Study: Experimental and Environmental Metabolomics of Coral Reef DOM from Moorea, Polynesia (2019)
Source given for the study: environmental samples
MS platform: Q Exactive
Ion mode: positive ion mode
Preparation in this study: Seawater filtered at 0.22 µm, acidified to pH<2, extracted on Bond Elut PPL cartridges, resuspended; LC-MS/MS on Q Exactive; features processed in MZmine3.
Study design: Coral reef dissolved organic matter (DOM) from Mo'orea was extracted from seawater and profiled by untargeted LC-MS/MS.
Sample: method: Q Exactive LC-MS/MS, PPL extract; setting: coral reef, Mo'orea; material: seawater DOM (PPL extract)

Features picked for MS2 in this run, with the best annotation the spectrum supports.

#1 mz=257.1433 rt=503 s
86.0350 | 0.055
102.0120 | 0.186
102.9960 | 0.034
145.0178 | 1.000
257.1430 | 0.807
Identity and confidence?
Ion C11H21N4OS+, likely [M+H]+ of C11H20N4OS; structure open. Confidence 0.99.

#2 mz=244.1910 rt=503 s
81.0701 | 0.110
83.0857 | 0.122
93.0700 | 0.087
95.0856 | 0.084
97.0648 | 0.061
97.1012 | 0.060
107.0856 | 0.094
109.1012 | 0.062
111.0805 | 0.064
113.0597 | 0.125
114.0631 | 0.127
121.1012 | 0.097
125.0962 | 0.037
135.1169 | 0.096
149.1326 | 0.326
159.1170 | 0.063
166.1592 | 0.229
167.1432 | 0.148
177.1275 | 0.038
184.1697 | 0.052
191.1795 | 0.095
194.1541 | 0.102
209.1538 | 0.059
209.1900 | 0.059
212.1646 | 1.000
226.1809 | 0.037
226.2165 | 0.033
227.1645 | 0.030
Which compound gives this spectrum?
Ion C13H26NO3+, likely [M+H]+ of C13H25NO3; structure open. Class: Fatty Acyls. Confidence 0.98.
Annotated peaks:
- m/z 212.1646 C12H22NO2+ loss of CH4O
- m/z 209.1538 C13H21O2+ loss of H2O + NH3
- m/z 194.1541 C12H20NO+ loss of CH6O2
- m/z 184.1697 C11H22NO+ loss of C2H4O2
- m/z 167.1432 C11H19O+ loss of C2H7NO2
- m/z 166.1592 C11H20N+ loss of C2H6O3
- m/z 159.1170 C12H15+ loss of CH11NO3
- m/z 149.1326 C11H17+ loss of C2H9NO3
- m/z 135.1169 C10H15+ loss of C3H11NO3
- m/z 113.0597 C6H9O2+ loss of C7H17NO
- m/z 111.0805 C7H11O+ loss of C6H15NO2
- m/z 109.1012 C8H13+ loss of C5H13NO3
- m/z 107.0856 C8H11+ loss of C5H15NO3
- m/z 97.1012 C7H13+ loss of C6H13NO3
- m/z 97.0648 C6H9O+ loss of C7H17NO2
- m/z 95.0856 C7H11+ loss of C6H15NO3
- m/z 93.0700 C7H9+ loss of C6H17NO3
- m/z 83.0857 C6H11+ loss of C7H15NO3
- m/z 81.0701 C6H9+ loss of C7H17NO3

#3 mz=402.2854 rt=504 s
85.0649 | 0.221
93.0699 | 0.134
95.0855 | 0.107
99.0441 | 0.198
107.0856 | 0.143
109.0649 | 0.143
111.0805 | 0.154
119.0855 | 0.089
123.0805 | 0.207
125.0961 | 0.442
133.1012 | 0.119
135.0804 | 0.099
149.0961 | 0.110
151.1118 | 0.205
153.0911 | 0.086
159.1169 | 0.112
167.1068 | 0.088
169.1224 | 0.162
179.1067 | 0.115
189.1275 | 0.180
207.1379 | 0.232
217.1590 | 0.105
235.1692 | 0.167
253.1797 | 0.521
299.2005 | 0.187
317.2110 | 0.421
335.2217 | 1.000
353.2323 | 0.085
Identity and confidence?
Ion C21H40NO6+, likely [M+NH4]+ of C21H36O6; structure open. Confidence 0.90.
Annotated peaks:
- m/z 353.2323 C20H33O5+ loss of CH7NO
- m/z 335.2217 C20H31O4+ loss of CH9NO2
- m/z 317.2110 C20H29O3+ loss of CH11NO3
- m/z 299.2005 C20H27O2+ loss of CH13NO4
- m/z 253.1797 C15H25O3+ loss of C6H15NO3
- m/z 217.1590 C15H21O+ loss of C6H19NO5
- m/z 207.1379 C13H19O2+ loss of C8H21NO4
- m/z 189.1275 C13H17O+
- m/z 179.1067 C11H15O2+
- m/z 169.1224 C10H17O2+
- m/z 167.1068 C10H15O2+
- m/z 159.1169 C12H15+
- m/z 153.0911 C9H13O2+
- m/z 151.1118 C10H15O+
- m/z 125.0961 C8H13O+
- m/z 119.0855 C9H11+
- m/z 111.0805 C7H11O+
- m/z 109.0649 C7H9O+
- m/z 107.0856 C8H11+
- m/z 99.0441 C5H7O2+
- m/z 95.0855 C7H11+
- m/z 93.0699 C7H9+
- m/z 85.0649 C5H9O+

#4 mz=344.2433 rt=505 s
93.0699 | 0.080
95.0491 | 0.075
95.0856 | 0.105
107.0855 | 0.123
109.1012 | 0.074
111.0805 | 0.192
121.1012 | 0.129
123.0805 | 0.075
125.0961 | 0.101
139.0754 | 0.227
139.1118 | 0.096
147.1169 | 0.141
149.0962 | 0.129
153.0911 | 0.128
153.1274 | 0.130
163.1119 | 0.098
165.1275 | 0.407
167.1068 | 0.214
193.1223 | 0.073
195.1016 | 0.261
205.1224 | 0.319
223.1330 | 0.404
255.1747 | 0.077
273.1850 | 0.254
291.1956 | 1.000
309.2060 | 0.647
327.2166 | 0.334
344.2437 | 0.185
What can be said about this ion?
Ion C18H34NO5+, likely [M+NH4]+ of C18H30O5; structure open. Confidence 0.99.
Annotated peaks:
- m/z 344.2437 precursor
- m/z 327.2166 C18H31O5+ loss of NH3
- m/z 309.2060 C18H29O4+ loss of H2O + NH3
- m/z 291.1956 C18H27O3+ loss of 2 H2O + NH3
- m/z 273.1850 C18H25O2+ loss of H9NO3
- m/z 255.1747 C18H23O+ loss of H11NO4
- m/z 167.1068 C10H15O2+ loss of C8H19NO3
- m/z 165.1275 C11H17O+ loss of C7H17NO4
- m/z 163.1119 C11H15O+ loss of C7H19NO4
- m/z 153.1274 C10H17O+ loss of C8H17NO4
- m/z 153.0911 C9H13O2+ loss of C9H21NO3
- m/z 147.1169 C11H15+ loss of C7H19NO5
- m/z 139.1118 C9H15O+
- m/z 139.0754 C8H11O2+
- m/z 125.0961 C8H13O+
- m/z 111.0805 C7H11O+
- m/z 109.1012 C8H13+
- m/z 107.0855 C8H11+
- m/z 95.0856 C7H11+
- m/z 95.0491 C6H7O+
- m/z 93.0699 C7H9+

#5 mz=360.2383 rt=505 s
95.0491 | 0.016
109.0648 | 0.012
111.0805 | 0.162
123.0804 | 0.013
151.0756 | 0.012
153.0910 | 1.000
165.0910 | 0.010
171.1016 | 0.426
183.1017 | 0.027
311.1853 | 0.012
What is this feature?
Ion formula probably C18H34NO6+. Confidence 0.86.
Annotated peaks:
- m/z 171.1016 C9H15O3+ loss of C9H19NO3
- m/z 153.0910 C9H13O2+
- m/z 111.0805 C7H11O+

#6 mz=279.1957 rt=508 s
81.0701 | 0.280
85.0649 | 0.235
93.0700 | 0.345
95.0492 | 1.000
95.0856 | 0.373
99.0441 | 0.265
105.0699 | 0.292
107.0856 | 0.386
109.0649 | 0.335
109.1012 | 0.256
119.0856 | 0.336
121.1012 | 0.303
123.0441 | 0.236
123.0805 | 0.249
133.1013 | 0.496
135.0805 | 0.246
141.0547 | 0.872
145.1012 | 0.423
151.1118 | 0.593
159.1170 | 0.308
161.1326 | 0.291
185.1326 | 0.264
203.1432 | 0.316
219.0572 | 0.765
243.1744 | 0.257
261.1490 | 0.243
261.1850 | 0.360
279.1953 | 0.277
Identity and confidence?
Composition C17H27O3+; not identified further. Confidence 1.00.
Annotated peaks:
- m/z 279.1953 precursor
- m/z 261.1850 C17H25O2+ loss of H2O
- m/z 243.1744 C17H23O+ loss of 2 H2O
- m/z 203.1432 C14H19O+ loss of C3H8O2
- m/z 185.1326 C14H17+ loss of C3H10O3
- m/z 161.1326 C12H17+ loss of C5H10O3
- m/z 159.1170 C12H15+ loss of C5H12O3
- m/z 151.1118 C10H15O+ loss of C7H12O2
- m/z 141.0547 C7H9O3+ loss of C10H18
- m/z 123.0441 C7H7O2+ loss of C10H20O
- m/z 119.0856 C9H11+ loss of C8H16O3
- m/z 109.1012 C8H13+ loss of C9H14O3
- m/z 109.0649 C7H9O+ loss of C10H18O2
- m/z 107.0856 C8H11+ loss of C9H16O3
- m/z 105.0699 C8H9+ loss of C9H18O3
- m/z 99.0441 C5H7O2+ loss of C12H20O
- m/z 95.0856 C7H11+ loss of C10H16O3
- m/z 95.0492 C6H7O+ loss of C11H20O2
- m/z 93.0700 C7H9+ loss of C10H18O3
- m/z 85.0649 C5H9O+ loss of C12H18O2
- m/z 81.0701 C6H9+ loss of C11H18O3

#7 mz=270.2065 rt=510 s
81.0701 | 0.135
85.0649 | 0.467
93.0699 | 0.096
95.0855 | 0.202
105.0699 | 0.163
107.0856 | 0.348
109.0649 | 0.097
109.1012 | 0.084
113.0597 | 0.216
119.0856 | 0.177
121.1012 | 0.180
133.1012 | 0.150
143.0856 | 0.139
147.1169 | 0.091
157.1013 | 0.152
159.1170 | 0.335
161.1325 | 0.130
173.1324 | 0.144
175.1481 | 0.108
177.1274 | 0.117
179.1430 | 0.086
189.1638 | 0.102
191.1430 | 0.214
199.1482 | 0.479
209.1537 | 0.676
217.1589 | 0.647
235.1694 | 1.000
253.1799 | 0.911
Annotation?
Ion C15H28NO3+, likely [M+NH4]+ of C15H24O3; structure open. Confidence 0.99.
Annotated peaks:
- m/z 253.1799 C15H25O3+ loss of NH3
- m/z 235.1694 C15H23O2+ loss of H2O + NH3
- m/z 217.1589 C15H21O+ loss of 2 H2O + NH3
- m/z 209.1537 C13H21O2+ loss of C2H7NO
- m/z 199.1482 C15H19+ loss of H9NO3
- m/z 191.1430 C13H19O+ loss of C2H9NO2
- m/z 189.1638 C14H21+ loss of CH7NO3
- m/z 179.1430 C12H19O+ loss of C3H9NO2
- m/z 177.1274 C12H17O+ loss of C3H11NO2
- m/z 175.1481 C13H19+ loss of C2H9NO3
- m/z 173.1324 C13H17+ loss of C2H11NO3
- m/z 161.1325 C12H17+ loss of C3H11NO3
- m/z 159.1170 C12H15+ loss of C3H13NO3
- m/z 157.1013 C12H13+ loss of C3H15NO3
- m/z 147.1169 C11H15+ loss of C4H13NO3
- m/z 143.0856 C11H11+ loss of C4H17NO3
- m/z 119.0856 C9H11+ loss of C6H17NO3
- m/z 113.0597 C6H9O2+ loss of C9H19NO
- m/z 109.1012 C8H13+ loss of C7H15NO3
- m/z 109.0649 C7H9O+ loss of C8H19NO2
- m/z 107.0856 C8H11+ loss of C7H17NO3
- m/z 105.0699 C8H9+ loss of C7H19NO3
- m/z 95.0855 C7H11+ loss of C8H17NO3
- m/z 93.0699 C7H9+ loss of C8H19NO3
- m/z 85.0649 C5H9O+ loss of C10H19NO2
- m/z 81.0701 C6H9+ loss of C9H19NO3

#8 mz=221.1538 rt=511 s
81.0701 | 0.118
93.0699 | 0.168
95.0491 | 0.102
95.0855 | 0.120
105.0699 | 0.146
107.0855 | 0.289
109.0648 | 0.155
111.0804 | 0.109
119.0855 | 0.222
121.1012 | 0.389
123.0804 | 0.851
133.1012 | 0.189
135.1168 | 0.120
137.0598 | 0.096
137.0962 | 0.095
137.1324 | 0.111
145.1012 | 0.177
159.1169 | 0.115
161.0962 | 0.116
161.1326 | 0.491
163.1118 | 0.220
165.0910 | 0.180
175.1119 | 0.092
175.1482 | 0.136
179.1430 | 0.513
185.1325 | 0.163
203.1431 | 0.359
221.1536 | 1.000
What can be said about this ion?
Composition C14H21O2+; not identified further. Confidence 1.00.
Annotated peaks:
- m/z 221.1536 precursor
- m/z 203.1431 C14H19O+ loss of H2O
- m/z 185.1325 C14H17+ loss of 2 H2O
- m/z 179.1430 C12H19O+ loss of C2H2O
- m/z 175.1482 C13H19+ loss of CH2O2
- m/z 175.1119 C12H15O+ loss of C2H6O
- m/z 165.0910 C10H13O2+ loss of C4H8
- m/z 163.1118 C11H15O+ loss of C3H6O
- m/z 161.1326 C12H17+ loss of C2H4O2
- m/z 161.0962 C11H13O+ loss of C3H8O
- m/z 159.1169 C12H15+ loss of C2H6O2
- m/z 137.1324 C10H17+ loss of C4H4O2
- m/z 137.0962 C9H13O+ loss of C5H8O
- m/z 137.0598 C8H9O2+ loss of C6H12
- m/z 135.1168 C10H15+ loss of C4H6O2
- m/z 119.0855 C9H11+ loss of C5H10O2
- m/z 111.0804 C7H11O+ loss of C7H10O
- m/z 109.0648 C7H9O+ loss of C7H12O
- m/z 107.0855 C8H11+ loss of C6H10O2
- m/z 105.0699 C8H9+ loss of C6H12O2
- m/z 95.0855 C7H11+ loss of C7H10O2
- m/z 95.0491 C6H7O+ loss of C8H14O
- m/z 93.0699 C7H9+ loss of C7H12O2
- m/z 81.0701 C6H9+ loss of C8H12O2

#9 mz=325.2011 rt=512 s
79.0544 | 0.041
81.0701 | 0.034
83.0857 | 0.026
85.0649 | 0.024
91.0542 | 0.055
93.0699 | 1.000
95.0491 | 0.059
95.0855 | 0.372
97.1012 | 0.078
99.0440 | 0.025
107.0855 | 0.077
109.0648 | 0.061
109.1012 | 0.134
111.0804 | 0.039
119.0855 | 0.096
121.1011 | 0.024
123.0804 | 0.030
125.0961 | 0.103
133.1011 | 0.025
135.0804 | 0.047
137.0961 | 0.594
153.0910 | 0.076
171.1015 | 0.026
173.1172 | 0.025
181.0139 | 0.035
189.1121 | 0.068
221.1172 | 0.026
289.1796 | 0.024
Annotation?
Composition C18H29O5+; not identified further. Confidence 1.00.
Annotated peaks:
- m/z 189.1121 C9H17O4+ loss of C9H12O
- m/z 153.0910 C9H13O2+ loss of C9H16O3
- m/z 137.0961 C9H13O+ loss of C9H16O4
- m/z 125.0961 C8H13O+
- m/z 119.0855 C9H11+
- m/z 109.1012 C8H13+
- m/z 109.0648 C7H9O+
- m/z 107.0855 C8H11+
- m/z 97.1012 C7H13+
- m/z 95.0855 C7H11+
- m/z 95.0491 C6H7O+
- m/z 93.0699 C7H9+
- m/z 91.0542 C7H7+
- m/z 79.0544 C6H7+

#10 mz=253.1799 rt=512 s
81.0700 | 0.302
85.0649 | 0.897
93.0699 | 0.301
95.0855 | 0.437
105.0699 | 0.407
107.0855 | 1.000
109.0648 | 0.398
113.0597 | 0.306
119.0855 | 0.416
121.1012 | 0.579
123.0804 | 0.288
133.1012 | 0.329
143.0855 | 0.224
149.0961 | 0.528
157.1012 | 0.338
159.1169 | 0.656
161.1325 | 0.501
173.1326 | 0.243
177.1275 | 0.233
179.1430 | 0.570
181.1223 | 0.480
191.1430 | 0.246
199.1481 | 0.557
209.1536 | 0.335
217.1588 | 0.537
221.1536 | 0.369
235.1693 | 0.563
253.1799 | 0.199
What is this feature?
Composition C15H25O3+; not identified further. Confidence 1.00. May be an in-source fragment of 7.
Annotated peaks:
- m/z 253.1799 precursor
- m/z 235.1693 C15H23O2+ loss of H2O
- m/z 221.1536 C14H21O2+ loss of CH4O
- m/z 217.1588 C15H21O+ loss of 2 H2O
- m/z 209.1536 C13H21O2+ loss of C2H4O
- m/z 199.1481 C15H19+ loss of 3 H2O
- m/z 191.1430 C13H19O+ loss of C2H6O2
- m/z 181.1223 C11H17O2+ loss of C4H8O
- m/z 179.1430 C12H19O+ loss of C3H6O2
- m/z 177.1275 C12H17O+ loss of C3H8O2
- m/z 173.1326 C13H17+ loss of C2H8O3
- m/z 161.1325 C12H17+ loss of C3H8O3
- m/z 159.1169 C12H15+ loss of C3H10O3
- m/z 157.1012 C12H13+ loss of C3H12O3
- m/z 119.0855 C9H11+ loss of C6H14O3
- m/z 113.0597 C6H9O2+ loss of C9H16O
- m/z 109.0648 C7H9O+ loss of C8H16O2
- m/z 107.0855 C8H11+ loss of C7H14O3
- m/z 105.0699 C8H9+ loss of C7H16O3
- m/z 95.0855 C7H11+ loss of C8H14O3
- m/z 93.0699 C7H9+ loss of C8H16O3
- m/z 85.0649 C5H9O+ loss of C10H16O2
- m/z 81.0700 C6H9+ loss of C9H16O3

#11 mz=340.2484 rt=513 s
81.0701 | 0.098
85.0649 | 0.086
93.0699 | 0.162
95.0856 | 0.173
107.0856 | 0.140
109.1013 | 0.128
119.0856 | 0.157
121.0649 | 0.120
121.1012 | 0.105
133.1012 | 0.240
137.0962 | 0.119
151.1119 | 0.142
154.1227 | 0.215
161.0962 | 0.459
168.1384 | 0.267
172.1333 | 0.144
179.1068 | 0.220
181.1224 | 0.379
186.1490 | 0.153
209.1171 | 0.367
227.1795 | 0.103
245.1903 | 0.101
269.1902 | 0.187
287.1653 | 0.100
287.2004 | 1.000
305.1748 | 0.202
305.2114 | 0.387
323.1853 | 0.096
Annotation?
Composition C19H34NO4+; not identified further. Confidence 1.00.
Annotated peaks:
- m/z 305.2114 C19H29O3+ loss of H2O + NH3
- m/z 287.2004 C19H27O2+ loss of 2 H2O + NH3
- m/z 269.1902 C19H25O+ loss of H9NO3
- m/z 245.1903 C17H25O+ loss of C2H9NO3
- m/z 227.1795 C17H23+ loss of C2H11NO4
- m/z 209.1171 C12H17O3+ loss of C7H17NO
- m/z 186.1490 C10H20NO2+ loss of C9H14O2
- m/z 181.1224 C11H17O2+ loss of C8H17NO2
- m/z 179.1068 C11H15O2+ loss of C8H19NO2
- m/z 172.1333 C9H18NO2+ loss of C10H16O2
- m/z 168.1384 C10H18NO+ loss of C9H16O3
- m/z 161.0962 C11H13O+ loss of C8H21NO3
- m/z 154.1227 C9H16NO+ loss of C10H18O3
- m/z 151.1119 C10H15O+ loss of C9H19NO3
- m/z 137.0962 C9H13O+
- m/z 121.0649 C8H9O+
- m/z 119.0856 C9H11+
- m/z 109.1013 C8H13+
- m/z 107.0856 C8H11+
- m/z 95.0856 C7H11+
- m/z 93.0699 C7H9+
- m/z 85.0649 C5H9O+
- m/z 81.0701 C6H9+

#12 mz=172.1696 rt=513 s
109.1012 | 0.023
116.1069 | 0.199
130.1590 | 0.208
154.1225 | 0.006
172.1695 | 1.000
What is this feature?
Ion C10H22NO+, likely [M+H]+ of C10H21NO; structure open. Class: Carboxylic acids and derivatives. Confidence 0.98.
Ranked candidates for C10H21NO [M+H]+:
- 17% N,N-Dibutylacetamide, CCCCN(CCCC)C(C)=O
- 83% not listed
Annotated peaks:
- m/z 172.1695 precursor
- m/z 130.1590 C8H20N+ loss of C2H2O
- m/z 116.1069 C6H14NO+ loss of C4H8
- m/z 109.1012 C8H13+ loss of C2H9NO
